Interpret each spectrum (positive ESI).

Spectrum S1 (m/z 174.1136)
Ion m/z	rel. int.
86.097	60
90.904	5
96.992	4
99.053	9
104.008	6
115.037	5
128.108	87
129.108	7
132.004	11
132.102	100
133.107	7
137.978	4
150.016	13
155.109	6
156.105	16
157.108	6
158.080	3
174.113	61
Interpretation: Putatively N-acetyl-l-leucine (C8H15NO3, [M+H]+): CC(=O)NC(CC(C)C)C(=O)O A positional isomer or stereoisomer could give the same spectrum. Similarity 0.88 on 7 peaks. Eluted at 3.6 min.
Annotated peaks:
174.113 = C8H16NO3+ precursor
132.102 = C6H14NO2+ (loss of C2H2O)
128.108 = C7H14NO+ (loss of CH2O2)
86.097 = C5H12N+ (loss of C3H4O3)

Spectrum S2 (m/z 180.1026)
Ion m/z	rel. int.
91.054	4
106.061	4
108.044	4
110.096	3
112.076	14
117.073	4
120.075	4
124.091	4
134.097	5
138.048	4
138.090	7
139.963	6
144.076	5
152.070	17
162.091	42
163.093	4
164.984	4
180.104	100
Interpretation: Likely formula C10H13NO2 ([M+H]+, ion C10H14NO2+). Estimated probability 0.98. Eluted at 3.7 min.
Annotated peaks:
180.104 = C10H14NO2+ precursor
162.091 = C10H12NO+ (loss of H2O)
152.070 = C8H10NO2+ (loss of C2H4)
134.097 = C9H12N+ (loss of CH2O2)
112.076 = C6H10NO+ (loss of C4H4O)
110.096 = C7H12N+ (loss of C3H2O2)
108.044 = C6H6NO+ (loss of C4H8O)
91.054 = C7H7+ (loss of C3H7NO2)

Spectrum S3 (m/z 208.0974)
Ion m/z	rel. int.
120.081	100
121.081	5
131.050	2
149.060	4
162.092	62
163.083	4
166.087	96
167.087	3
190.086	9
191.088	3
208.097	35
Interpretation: [M+H]+ of N-acetylphenylalanine (C11H13NO3); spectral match. CC(=O)NC(Cc1ccccc1)C(=O)O. Compound class: Organic acids and derivatives > Carboxylic acids and derivatives. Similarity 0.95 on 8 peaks. Eluted at 3.9 min.
Annotated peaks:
208.097 = C11H14NO3+ precursor
190.086 = C11H12NO2+ (loss of H2O)
166.087 = C9H12NO2+ (loss of C2H2O)
162.092 = C10H12NO+ (loss of CH2O2)
149.060 = C9H9O2+ (piece *C(Cc1ccccc1)C(=O)O)
131.050 = C9H7O+ (loss of C2H7NO2)
120.081 = C8H10N+ phenylalanine immonium

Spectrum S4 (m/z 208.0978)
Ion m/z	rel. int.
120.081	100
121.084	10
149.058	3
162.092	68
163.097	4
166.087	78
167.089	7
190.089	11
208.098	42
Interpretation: C11H13NO3, seen as [M+H]+. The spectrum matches N-acetylphenylalanine, CC(=O)NC(Cc1ccccc1)C(=O)O (MSI level 2). Belongs to Organic acids and derivatives / Carboxylic acids and derivatives. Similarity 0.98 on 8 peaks. Eluted at 3.9 min.
Annotated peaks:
208.098 = C11H14NO3+ precursor
166.087 = C9H12NO2+ (loss of C2H2O)
162.092 = C10H12NO+ (loss of CH2O2)
120.081 = C8H10N+ phenylalanine immonium

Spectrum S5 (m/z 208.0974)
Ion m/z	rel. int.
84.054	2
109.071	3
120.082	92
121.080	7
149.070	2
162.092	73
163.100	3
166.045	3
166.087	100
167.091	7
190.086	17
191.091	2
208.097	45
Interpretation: Level 2: N-acetylphenylalanine | C11H13NO3 | [M+H]+ | c1ccccc1CC(NC(C)=O)C(=O)O. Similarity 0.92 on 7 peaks. Eluted at 3.9 min.
Annotated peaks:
208.097 = C11H14NO3+ precursor
190.086 = C11H12NO2+ (loss of H2O)
166.087 = C9H12NO2+ (loss of C2H2O)
162.092 = C10H12NO+ (loss of CH2O2)
120.082 = C8H10N+ phenylalanine immonium

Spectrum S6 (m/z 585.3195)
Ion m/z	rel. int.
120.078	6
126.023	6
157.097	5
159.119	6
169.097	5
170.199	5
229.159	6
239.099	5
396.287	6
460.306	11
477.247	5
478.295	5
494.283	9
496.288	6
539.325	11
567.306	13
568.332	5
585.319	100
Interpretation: No confident match or formula. Eluted at 4.5 min.

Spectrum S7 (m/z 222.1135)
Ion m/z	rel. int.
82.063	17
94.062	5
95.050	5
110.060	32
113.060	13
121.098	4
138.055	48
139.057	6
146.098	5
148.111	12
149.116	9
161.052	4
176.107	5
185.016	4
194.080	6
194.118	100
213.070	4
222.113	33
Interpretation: Composition C12H16NO3+; not identified further. Estimated probability 0.92. Eluted at 4.8 min.
Annotated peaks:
222.113 = C12H16NO3+ precursor
194.118 = C11H16NO2+ (loss of CO)
194.080 = C10H12NO3+ (loss of C2H4)
176.107 = C11H14NO+ (loss of CH2O2)
146.098 = C10H12N+ (loss of C2H4O3)
138.055 = C7H8NO2+ (loss of C5H8O)
113.060 = C6H9O2+
110.060 = C6H8NO+
95.050 = C6H7O+

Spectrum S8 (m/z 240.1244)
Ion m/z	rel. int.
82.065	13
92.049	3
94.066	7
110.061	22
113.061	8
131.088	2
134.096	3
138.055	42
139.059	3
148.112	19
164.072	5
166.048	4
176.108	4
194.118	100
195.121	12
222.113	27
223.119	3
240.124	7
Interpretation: Likely formula C12H17NO4 ([M+H]+, ion C12H18NO4+). Estimated probability 0.96. Eluted at 4.8 min.
Annotated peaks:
240.124 = C12H18NO4+ precursor
222.113 = C12H16NO3+ (loss of H2O)
194.118 = C11H16NO2+ (loss of CH2O2)
176.108 = C11H14NO+ (loss of CH2O2 + H2O)
164.072 = C9H10NO2+ (loss of C3H8O2)
148.112 = C10H14N+ (loss of C2H4O4)
138.055 = C7H8NO2+
113.061 = C6H9O2+
110.061 = C6H8NO+
94.066 = C6H8N+
82.065 = C5H8N+

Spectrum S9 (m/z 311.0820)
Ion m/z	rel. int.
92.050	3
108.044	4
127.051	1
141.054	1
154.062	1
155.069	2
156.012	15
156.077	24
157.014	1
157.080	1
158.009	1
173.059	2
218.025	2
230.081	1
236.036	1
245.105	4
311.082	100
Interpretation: [M+H]+ of Sulfadimethoxine (C12H14N4O4S); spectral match. COc1cc(NS(=O)(=O)c2ccc(N)cc2)nc(OC)n1 Ambiguous: Sulfadoxine (COc1ncnc(NS(=O)(=O)c2ccc(N)cc2)c1OC) fits too. Compound class: Benzenoids > Benzene and substituted derivatives. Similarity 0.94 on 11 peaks. Eluted at 4.8 min.
Annotated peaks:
311.082 = C12H15N4O4S+ precursor
245.105 = C12H13N4O2+ (loss of H2O2S)
218.025 = C6H8N3O4S+ (loss of C6H7N)
156.077 = C6H10N3O2+
156.012 = C6H6NO2S+
154.062 = C6H8N3O2+
127.051 = C5H7N2O2+
108.044 = C6H6NO+
92.050 = C6H6N+

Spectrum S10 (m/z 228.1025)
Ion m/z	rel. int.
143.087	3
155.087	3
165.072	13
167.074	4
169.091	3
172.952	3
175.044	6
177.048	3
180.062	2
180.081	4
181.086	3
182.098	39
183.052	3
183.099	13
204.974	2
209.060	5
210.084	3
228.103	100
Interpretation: Likely formula C14H13NO2 ([M+H]+, ion C14H14NO2+). Estimated probability 0.91. Eluted at 4.9 min.
Annotated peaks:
228.103 = C14H14NO2+ precursor
182.098 = C13H12N+ (loss of CH2O2)
180.081 = C13H10N+ (loss of CH4O2)
143.087 = C11H11+ (loss of C3H3NO2)

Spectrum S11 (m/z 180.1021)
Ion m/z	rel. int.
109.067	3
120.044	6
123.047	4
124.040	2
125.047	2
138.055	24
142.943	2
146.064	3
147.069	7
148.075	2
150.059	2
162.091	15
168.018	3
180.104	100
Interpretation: Likely formula C10H13NO2 ([M+H]+, ion C10H14NO2+). Estimated probability 0.96. Eluted at 5.2 min.
Annotated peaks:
180.104 = C10H14NO2+ precursor
162.091 = C10H12NO+ (loss of H2O)
138.055 = C7H8NO2+ (loss of C3H6)
124.040 = C6H6NO2+ (loss of C4H8)
120.044 = C7H6NO+ (loss of C3H8O)

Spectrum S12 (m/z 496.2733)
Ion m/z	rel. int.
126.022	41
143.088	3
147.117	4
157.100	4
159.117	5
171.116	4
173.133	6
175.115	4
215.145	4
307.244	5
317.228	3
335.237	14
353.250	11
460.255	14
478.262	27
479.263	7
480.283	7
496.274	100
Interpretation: Composition C26H42NO6S+; not identified further. Likely class: Steroids and steroid derivatives. Estimated probability 1.00. Eluted at 5.3 min.
Annotated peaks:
496.274 = C26H42NO6S+ precursor
478.262 = C26H40NO5S+ (loss of H2O)
460.255 = C26H38NO4S+ (loss of 2 H2O)
335.237 = C24H31O+
317.228 = C24H29+
307.244 = C23H31+
215.145 = C15H19O+
175.115 = C9H19OS+
173.133 = C13H17+
171.116 = C13H15+
159.117 = C12H15+
147.117 = C11H15+
143.088 = C8H15S+
126.022 = C2H8NO3S+

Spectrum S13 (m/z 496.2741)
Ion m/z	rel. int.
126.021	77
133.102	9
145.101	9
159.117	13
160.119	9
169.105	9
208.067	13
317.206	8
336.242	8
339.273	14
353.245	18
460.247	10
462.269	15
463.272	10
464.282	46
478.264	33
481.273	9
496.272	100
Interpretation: Composition C26H42NO6S+; not identified further. Likely class: Steroids and steroid derivatives. Estimated probability 0.96. Eluted at 5.3 min.
Annotated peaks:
496.272 = C26H42NO6S+ precursor
478.264 = C26H40NO5S+ (loss of H2O)
339.273 = C21H39OS+
169.105 = C10H17S+
159.117 = C12H15+
145.101 = C11H13+
133.102 = C10H13+
126.021 = C2H8NO3S+

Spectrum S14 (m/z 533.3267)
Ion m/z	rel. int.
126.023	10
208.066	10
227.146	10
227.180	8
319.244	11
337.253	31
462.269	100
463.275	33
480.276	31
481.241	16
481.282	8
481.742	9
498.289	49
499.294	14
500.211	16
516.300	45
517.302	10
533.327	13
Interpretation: Tentative: Taurocholic acid (C26H45NO7S, [M+NH4]+), CC(CCC(=O)NCCS(=O)(=O)O)C1CCC2C3C(O)CC4CC(O)CCC4(C)C3CC(O)C12C, or a close isomer. Eluted at 5.5 min.
Annotated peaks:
533.327 = C26H49N2O7S+ precursor
516.300 = C26H46NO7S+ (loss of NH3)
498.289 = C26H44NO6S+ (loss of H2O + NH3)
480.276 = C26H42NO5S+ (loss of 2 H2O + NH3)
462.269 = C26H40NO4S+ (loss of H9NO3)
227.180 = C17H23+
227.146 = C13H23OS+
126.023 = C2H8NO3S+

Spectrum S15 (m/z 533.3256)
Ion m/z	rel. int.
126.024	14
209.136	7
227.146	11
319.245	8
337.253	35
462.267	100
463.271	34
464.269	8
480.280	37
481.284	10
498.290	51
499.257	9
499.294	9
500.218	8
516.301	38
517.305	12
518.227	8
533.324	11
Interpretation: Tentative: Taurocholic acid (C26H45NO7S, [M+NH4]+), CC(CCC(=O)NCCS(=O)(=O)O)C1CCC2C3C(O)CC4CC(O)CCC4(C)C3CC(O)C12C, or a close isomer. Eluted at 5.5 min.
Annotated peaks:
533.324 = C26H49N2O7S+ precursor
516.301 = C26H46NO7S+ (loss of NH3)
498.290 = C26H44NO6S+ (loss of H2O + NH3)
480.280 = C26H42NO5S+ (loss of 2 H2O + NH3)
462.267 = C26H40NO4S+ (loss of H9NO3)
227.146 = C13H23OS+
209.136 = C13H21S+

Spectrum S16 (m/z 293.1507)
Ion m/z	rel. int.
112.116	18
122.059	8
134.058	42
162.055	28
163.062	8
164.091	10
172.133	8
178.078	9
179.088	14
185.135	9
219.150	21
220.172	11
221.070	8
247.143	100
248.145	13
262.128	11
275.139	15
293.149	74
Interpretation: Likely formula C15H20N2O4 ([M+H]+, ion C15H21N2O4+). Estimated probability 0.83. Eluted at 5.5 min.
Annotated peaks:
293.149 = C15H21N2O4+ precursor
275.139 = C15H19N2O3+ (loss of H2O)
247.143 = C14H19N2O2+ (loss of CH2O2)
219.150 = C13H19N2O+ (loss of C2H2O3)
172.133 = C9H18NO2+
164.091 = C6H14NO4+
162.055 = C9H8NO2+

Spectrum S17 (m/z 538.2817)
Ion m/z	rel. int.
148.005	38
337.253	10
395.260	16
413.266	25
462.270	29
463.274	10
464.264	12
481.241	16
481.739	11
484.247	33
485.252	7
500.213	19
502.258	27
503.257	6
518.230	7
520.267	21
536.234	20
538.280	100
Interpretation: Level 3: C26H45NO7S | [M+Na]+ | Taurocholic acid or isomer | CC(CCC(=O)NCCS(=O)(=O)O)C1CCC2C3C(O)CC4CC(O)CCC4(C)C3CC(O)C12C. Eluted at 5.6 min.
Annotated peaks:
538.280 = C26H45NNaO7S+ precursor
520.267 = C26H43NNaO6S+ (loss of H2O)
462.270 = C26H40NO4S+ (loss of H5NaO3)
413.266 = C24H38NaO4+

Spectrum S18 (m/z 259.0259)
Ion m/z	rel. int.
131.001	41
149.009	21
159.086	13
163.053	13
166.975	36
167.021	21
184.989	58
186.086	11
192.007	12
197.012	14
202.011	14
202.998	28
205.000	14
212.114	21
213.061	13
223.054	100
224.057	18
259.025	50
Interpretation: Unassigned. Eluted at 5.6 min.

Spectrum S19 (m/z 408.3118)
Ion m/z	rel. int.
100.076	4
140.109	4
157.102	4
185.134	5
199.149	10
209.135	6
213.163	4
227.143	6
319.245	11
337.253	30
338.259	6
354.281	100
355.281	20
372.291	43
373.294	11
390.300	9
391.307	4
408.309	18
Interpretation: Level 3: related to the [M+H]+ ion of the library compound, CC(CCC(=O)OCCN)C1CCC2C3C(O)CC4CC(O)CCC4(C)C3CC(O)C12C, with -C2H4O (-44.0262 Da). Likely C24H41NO4, observed as [M+H]+. Treat the relationship as a lead only. Eluted at 6.0 min.
Annotated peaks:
408.309 = C24H42NO4+ precursor
390.300 = C24H40NO3+ (loss of H2O)
372.291 = C24H38NO2+ (loss of 2 H2O)
354.281 = C24H36NO+ (loss of 3 H2O)
337.253 = C24H33O+ (loss of H9NO3)
319.245 = C24H31+ (loss of H11NO4)
213.163 = C16H21+
209.135 = C16H17+
199.149 = C15H19+
185.134 = C14H17+
157.102 = C12H13+
100.076 = C5H10NO+

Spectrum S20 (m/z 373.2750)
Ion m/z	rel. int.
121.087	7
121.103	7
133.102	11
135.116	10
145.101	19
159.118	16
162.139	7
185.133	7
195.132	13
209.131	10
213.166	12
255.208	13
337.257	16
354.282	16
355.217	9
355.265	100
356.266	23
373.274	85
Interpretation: Composition C24H37O3+; not identified further. Estimated probability 0.99. Eluted at 6.0 min.
Annotated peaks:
373.274 = C24H37O3+ precursor
355.265 = C24H35O2+ (loss of H2O)
185.133 = C14H17+
159.118 = C12H15+
145.101 = C11H13+
135.116 = C10H15+
133.102 = C10H13+
121.087 = C5H13O3+

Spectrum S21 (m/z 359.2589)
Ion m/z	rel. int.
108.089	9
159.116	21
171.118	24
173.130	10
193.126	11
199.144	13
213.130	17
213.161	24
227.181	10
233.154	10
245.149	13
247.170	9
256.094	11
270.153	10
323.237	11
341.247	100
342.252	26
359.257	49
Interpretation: Composition C23H35O3+; not identified further. Likely class: Steroids and steroid derivatives. Estimated probability 1.00. Eluted at 6.0 min.
Annotated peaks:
359.257 = C23H35O3+ precursor
341.247 = C23H33O2+ (loss of H2O)
323.237 = C23H31O+ (loss of 2 H2O)
247.170 = C16H23O2+
233.154 = C15H21O2+
227.181 = C17H23+
171.118 = C13H15+
Structure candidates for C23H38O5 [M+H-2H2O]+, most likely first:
Norcholic acid, CC(CC(=O)O)C1CCC2C3C(O)CC4CC(O)CCC4(C)C3CC(O)C12C: 10%
not listed: 90%

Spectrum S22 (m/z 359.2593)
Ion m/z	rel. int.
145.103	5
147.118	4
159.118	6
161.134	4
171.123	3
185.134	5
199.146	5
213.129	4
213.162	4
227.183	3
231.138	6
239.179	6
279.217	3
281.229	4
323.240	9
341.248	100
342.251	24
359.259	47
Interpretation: Composition C23H35O3+; not identified further. Likely class: Steroids and steroid derivatives. Estimated probability 1.00. Eluted at 6.1 min.
Annotated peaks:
359.259 = C23H35O3+ precursor
341.248 = C23H33O2+ (loss of H2O)
323.240 = C23H31O+ (loss of 2 H2O)
239.179 = C18H23+
231.138 = C15H19O2+
213.129 = C15H17O+
185.134 = C14H17+
159.118 = C12H15+
145.103 = C11H13+

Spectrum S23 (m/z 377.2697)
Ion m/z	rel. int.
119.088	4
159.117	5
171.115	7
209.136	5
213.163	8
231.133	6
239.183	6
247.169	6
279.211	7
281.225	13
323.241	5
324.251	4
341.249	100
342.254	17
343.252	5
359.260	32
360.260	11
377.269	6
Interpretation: Composition C23H37O4+; not identified further. Likely class: Steroids and steroid derivatives. Estimated probability 0.99. Eluted at 6.1 min.
Annotated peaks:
377.269 = C23H37O4+ precursor
359.260 = C23H35O3+ (loss of H2O)
341.249 = C23H33O2+ (loss of 2 H2O)
281.225 = C21H29+ (loss of C2H8O4)
279.211 = C21H27+ (loss of C2H10O4)
247.169 = C16H23O2+
213.163 = C16H21+
159.117 = C12H15+

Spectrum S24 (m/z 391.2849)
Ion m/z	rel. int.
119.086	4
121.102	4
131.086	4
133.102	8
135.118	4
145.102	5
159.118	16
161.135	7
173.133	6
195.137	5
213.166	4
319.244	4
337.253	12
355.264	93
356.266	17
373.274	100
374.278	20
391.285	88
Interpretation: Composition C24H39O4+; not identified further. Likely class: Steroids and steroid derivatives. Estimated probability 1.00. Eluted at 6.2 min.
Annotated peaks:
391.285 = C24H39O4+ precursor
373.274 = C24H37O3+ (loss of H2O)
355.264 = C24H35O2+ (loss of 2 H2O)
337.253 = C24H33O+ (loss of 3 H2O)
319.244 = C24H31+ (loss of H8O4)
213.166 = C16H21+
173.133 = C13H17+
159.118 = C12H15+
145.102 = C11H13+
135.118 = C10H15+
133.102 = C10H13+
121.102 = C9H13+
119.086 = C9H11+

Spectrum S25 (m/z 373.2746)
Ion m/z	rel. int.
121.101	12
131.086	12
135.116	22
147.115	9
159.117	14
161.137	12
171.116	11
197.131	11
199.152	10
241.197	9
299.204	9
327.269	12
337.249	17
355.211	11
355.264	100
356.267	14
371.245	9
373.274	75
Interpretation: Composition C24H37O3+; not identified further. Estimated probability 1.00. Eluted at 6.2 min.
Annotated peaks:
373.274 = C24H37O3+ precursor
355.264 = C24H35O2+ (loss of H2O)
327.269 = C23H35O+ (loss of CH2O2)
299.204 = C20H27O2+ (loss of C4H10O)
241.197 = C18H25+
171.116 = C13H15+
159.117 = C12H15+
135.116 = C10H15+
131.086 = C10H11+
121.101 = C9H13+

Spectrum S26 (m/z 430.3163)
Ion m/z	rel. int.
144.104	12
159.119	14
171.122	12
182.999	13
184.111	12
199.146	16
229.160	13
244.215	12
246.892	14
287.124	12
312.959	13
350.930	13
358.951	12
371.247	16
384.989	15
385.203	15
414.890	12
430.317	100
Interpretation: Not annotated. Eluted at 6.5 min.

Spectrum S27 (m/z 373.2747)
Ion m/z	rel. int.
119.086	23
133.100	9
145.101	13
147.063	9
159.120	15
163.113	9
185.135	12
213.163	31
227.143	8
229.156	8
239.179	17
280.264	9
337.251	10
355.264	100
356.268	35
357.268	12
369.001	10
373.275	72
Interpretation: Composition C24H37O3+; not identified further. Likely class: Steroids and steroid derivatives. Estimated probability 1.00. Eluted at 6.6 min.
Annotated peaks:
373.275 = C24H37O3+ precursor
355.264 = C24H35O2+ (loss of H2O)
337.251 = C24H33O+ (loss of 2 H2O)
239.179 = C18H23+
227.143 = C16H19O+
213.163 = C16H21+
163.113 = C11H15O+
145.101 = C11H13+
119.086 = C9H11+

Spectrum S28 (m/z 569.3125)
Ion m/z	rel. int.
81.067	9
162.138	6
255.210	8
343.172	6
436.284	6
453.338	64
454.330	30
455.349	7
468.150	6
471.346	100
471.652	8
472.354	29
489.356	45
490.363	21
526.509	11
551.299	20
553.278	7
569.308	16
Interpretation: Likely formula C28H50O8S ([M+Na]+, ion C28H50NaO8S+). Likely class: Steroids and steroid derivatives. Estimated probability 0.91. Eluted at 6.6 min.
Annotated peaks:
569.308 = C28H50NaO8S+ precursor
553.278 = C27H46NaO8S+ (loss of CH4)
551.299 = C28H48NaO7S+ (loss of H2O)
489.356 = C28H50NaO5+ (loss of SO3)
471.346 = C28H48NaO4+ (loss of H2O4S)
343.172 = C15H28NaO7+

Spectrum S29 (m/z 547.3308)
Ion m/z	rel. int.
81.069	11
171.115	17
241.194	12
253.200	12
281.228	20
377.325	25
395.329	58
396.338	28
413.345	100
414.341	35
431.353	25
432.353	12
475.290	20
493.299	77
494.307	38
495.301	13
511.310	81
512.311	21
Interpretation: Likely formula C28H50O8S ([M+H]+, ion C28H51O8S+). Likely class: Steroids and steroid derivatives. Estimated probability 0.95. Eluted at 6.6 min.
Annotated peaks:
511.310 = C28H47O6S+ (loss of 2 H2O)
495.301 = C24H47O8S+ (loss of C4H4)
493.299 = C28H45O5S+ (loss of 3 H2O)
475.290 = C28H43O4S+ (loss of H8O4)
431.353 = C25H51O3S+
413.345 = C25H49O2S+
281.228 = C21H29+
253.200 = C16H29S+
241.194 = C18H25+
81.069 = C6H9+

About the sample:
Organism: Mus musculus
Mass spectrometer: maXis
Material: liver
Treatment: poly I:C, no Streptococcus
Title: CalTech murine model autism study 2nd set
